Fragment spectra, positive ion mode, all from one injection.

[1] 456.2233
89.060 : 26 C4H9O2+, 97.101 : 34 C7H13+, 107.086 : 29 C8H11+, 125.096 : 73 C8H13O+, 157.123 : 100 C9H17O2+, 169.122 : 35 C10H17O2+, 301.144 : 26, 315.160 : 26 C19H23O4+, 329.139 : 30 C19H21O5+, 343.154 : 26 C20H23O5+, 343.188 : 26, 347.149 : 28 C19H23O6+, 361.165 : 44 C20H25O6+, 389.156 : 37, 393.192 : 29 C21H29O7+, 407.169 : 45 C21H27O8+, 421.178 : 41, 421.226 : 26
Result: Composition C22H34NO9+; not identified further. (p = 0.98). Elutes at 7.8 min.

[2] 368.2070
173.096 : 18 C12H13O+, 227.143 : 21 C16H19O+, 231.138 : 19 C15H19O2+, 245.154 : 27 C16H21O2+, 255.138 : 25 C17H19O2+, 259.170 : 24 C17H23O2+, 273.149 : 44 C17H21O3+, 287.164 : 48 C18H23O3+, 291.159 : 29 C17H23O4+, 301.144 : 32 C18H21O4+, 305.175 : 50 C18H25O4+, 315.159 : 35 C19H23O4+, 315.196 : 21, 319.154 : 54 C18H23O5+, 333.170 : 100 C19H25O5+, 333.207 : 26, 351.143 : 21, 351.180 : 79 C19H27O6+
Result: Likely formula C19H26O6 ([M+NH4]+, ion C19H30NO6+). (p = 0.99). Elutes at 7.8 min.

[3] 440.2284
109.065 : 25 C7H9O+, 119.086 : 28 C9H11+, 133.101 : 25 C10H13+, 161.096 : 33 C11H13O+, 285.149 : 31, 299.164 : 32 C19H23O3+, 313.144 : 37 C19H21O4+, 327.159 : 46 C20H23O4+, 331.154 : 30 C19H23O5+, 345.170 : 54 C20H25O5+, 359.186 : 42 C21H27O5+, 363.183 : 27, 373.165 : 56 C21H25O6+, 377.198 : 37, 387.178 : 42, 391.177 : 81, 405.191 : 100 C22H29O7+, 423.206 : 48
Result: Likely formula C22H30O8 ([M+NH4]+, ion C22H34NO8+). (p = 0.96). Elutes at 7.8 min.

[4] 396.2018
241.123 : 35, 259.133 : 32 C16H19O3+, 273.149 : 37 C17H21O3+, 283.133 : 32 C18H19O3+, 301.144 : 67 C18H21O4+, 315.159 : 47 C19H23O4+, 315.196 : 34, 319.154 : 53 C18H23O5+, 329.139 : 50 C19H21O5+, 329.175 : 31, 333.170 : 60 C19H25O5+, 343.153 : 32 C20H23O5+, 343.191 : 44, 347.149 : 66 C19H23O6+, 361.164 : 90 C20H25O6+, 361.202 : 73, 379.175 : 100 C20H27O7+, 379.213 : 34
Result: Likely formula C20H26O7 ([M+NH4]+, ion C20H30NO7+). (p = 0.96). Elutes at 7.8 min.

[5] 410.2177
157.101 : 25 C12H13+, 229.159 : 23 C16H21O+, 255.139 : 26, 269.154 : 33 C18H21O2+, 273.149 : 23 C17H21O3+, 283.133 : 23 C18H19O3+, 287.164 : 22 C18H23O3+, 297.149 : 35 C19H21O3+, 301.144 : 28 C18H21O4+, 315.159 : 58 C19H23O4+, 329.175 : 45 C20H25O4+, 333.170 : 39 C19H25O5+, 343.155 : 50 C20H23O5+, 347.186 : 55 C20H27O5+, 357.170 : 44 C21H25O5+, 361.165 : 58 C20H25O6+, 375.180 : 100 C21H27O6+, 393.193 : 80
Result: Likely formula C21H28O7 ([M+NH4]+, ion C21H32NO7+). (p = 0.94). Elutes at 7.9 min.

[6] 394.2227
253.159 : 22 C18H21O+, 271.169 : 30 C18H23O2+, 281.154 : 24 C19H21O2+, 299.128 : 24 C18H19O4+, 299.164 : 42 C19H23O3+, 313.180 : 38 C20H25O3+, 317.138 : 22 C18H21O5+, 317.175 : 28 C19H25O4+, 327.159 : 32 C20H23O4+, 331.154 : 33 C19H23O5+, 331.191 : 59 C20H27O4+, 341.175 : 38 C21H25O4+, 345.133 : 24, 345.170 : 70 C20H25O5+, 359.148 : 42, 359.186 : 100 C21H27O5+, 377.158 : 43, 377.197 : 95 C21H29O6+
Result: Likely formula C21H28O6 ([M+NH4]+, ion C21H32NO6+). (p = 0.99). Elutes at 7.8 min.

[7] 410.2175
227.108 : 21, 255.138 : 27, 269.154 : 29 C18H21O2+, 273.149 : 23 C17H21O3+, 287.165 : 26 C18H23O3+, 297.149 : 47 C19H21O3+, 301.144 : 27 C18H21O4+, 315.159 : 57 C19H23O4+, 325.143 : 29 C20H21O4+, 329.175 : 38 C20H25O4+, 333.170 : 40 C19H25O5+, 343.154 : 49 C20H23O5+, 347.186 : 47 C20H27O5+, 357.170 : 33 C21H25O5+, 361.165 : 59 C20H25O6+, 375.180 : 100 C21H27O6+, 393.152 : 22, 393.191 : 79 C21H29O7+
Result: Likely formula C21H28O7 ([M+NH4]+, ion C21H32NO7+). (p = 0.96). Elutes at 7.7 min.

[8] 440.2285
101.060 : 100 C5H9O2+, 133.102 : 26 C10H13+, 285.149 : 39, 299.164 : 27 C19H23O3+, 313.144 : 37 C19H21O4+, 317.175 : 31 C19H25O4+, 327.159 : 44 C20H23O4+, 331.154 : 29 C19H23O5+, 345.170 : 53 C20H25O5+, 355.154 : 27 C21H23O5+, 359.186 : 38 C21H27O5+, 363.181 : 33 C20H27O6+, 373.165 : 60 C21H25O6+, 377.197 : 38 C21H29O6+, 387.180 : 42 C22H27O6+, 391.176 : 71 C21H27O7+, 405.191 : 83 C22H29O7+, 423.206 : 45
Result: Likely formula C22H30O8 ([M+NH4]+, ion C22H34NO8+). (p = 0.95). Elutes at 7.9 min.

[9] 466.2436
95.086 : 34 C7H11+, 107.086 : 44 C8H11+, 109.065 : 38 C7H9O+, 119.085 : 34 C9H11+, 133.102 : 33 C10H13+, 135.081 : 33 C9H11O+, 149.096 : 34 C10H13O+, 157.101 : 34 C12H13+, 353.175 : 46 C22H25O4+, 367.190 : 35 C23H27O4+, 371.186 : 58 C22H27O5+, 385.201 : 54 C23H29O5+, 399.181 : 56 C23H27O6+, 403.219 : 35, 413.193 : 57, 417.198 : 53, 431.207 : 100 C24H31O7+, 449.225 : 61
Result: Likely formula C24H32O8 ([M+NH4]+, ion C24H36NO8+). (p = 0.96). Elutes at 7.8 min.

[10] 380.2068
173.096 : 13 C12H13O+, 239.143 : 15 C17H19O+, 243.139 : 15 C16H19O2+, 257.154 : 28 C17H21O2+, 267.138 : 15 C18H19O2+, 271.133 : 16 C17H19O3+, 271.169 : 18 C18H23O2+, 285.149 : 36 C18H21O3+, 299.165 : 43 C19H23O3+, 303.159 : 24 C18H23O4+, 313.143 : 21 C19H21O4+, 317.175 : 47 C19H25O4+, 327.159 : 30 C20H23O4+, 331.154 : 31 C19H23O5+, 345.170 : 94 C20H25O5+, 363.143 : 19, 363.181 : 100 C20H27O6+, 380.207 : 21 C20H30NO6+ precursor
Result: Likely formula C20H26O6 ([M+NH4]+, ion C20H30NO6+). (p = 0.98). Elutes at 7.8 min.

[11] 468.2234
107.086 : 48 C8H11+, 121.101 : 50 C9H13+, 327.159 : 61 C20H23O4+, 355.155 : 55 C21H23O5+, 355.190 : 53 C22H27O4+, 359.186 : 47 C21H27O5+, 373.165 : 100 C21H25O6+, 387.175 : 50, 391.173 : 48, 401.153 : 62, 401.205 : 56 C19H31NO8+•, 405.188 : 62, 415.173 : 49, 415.220 : 54 C20H33NO8+•, 419.165 : 95, 433.174 : 85, 433.226 : 82, 451.190 : 67
Result: Composition C23H34NO9+; not identified further. (p = 0.99). Elutes at 7.7 min.

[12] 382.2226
83.086 : 40 C6H11+, 111.081 : 35 C7H11O+, 117.055 : 29 C5H9O3+, 143.107 : 63 C8H15O2+, 287.128 : 31 C17H19O4+, 287.164 : 38 C18H23O3+, 301.180 : 46 C19H25O3+, 305.139 : 36 C17H21O5+, 307.154 : 31 C17H23O5+, 319.154 : 41 C18H23O5+, 319.191 : 58 C19H27O4+, 329.175 : 55 C20H25O4+, 333.133 : 32, 333.170 : 38 C19H25O5+, 347.148 : 39, 347.186 : 100 C20H27O5+, 365.159 : 49, 365.196 : 71 C20H29O6+
Result: Likely formula C20H28O6 ([M+NH4]+, ion C20H32NO6+). (p = 0.96). Elutes at 7.8 min.

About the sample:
Source given for the study: Ocean Environmental Samples
Instrument: Q Exactive
Method: Q Exactive
Title: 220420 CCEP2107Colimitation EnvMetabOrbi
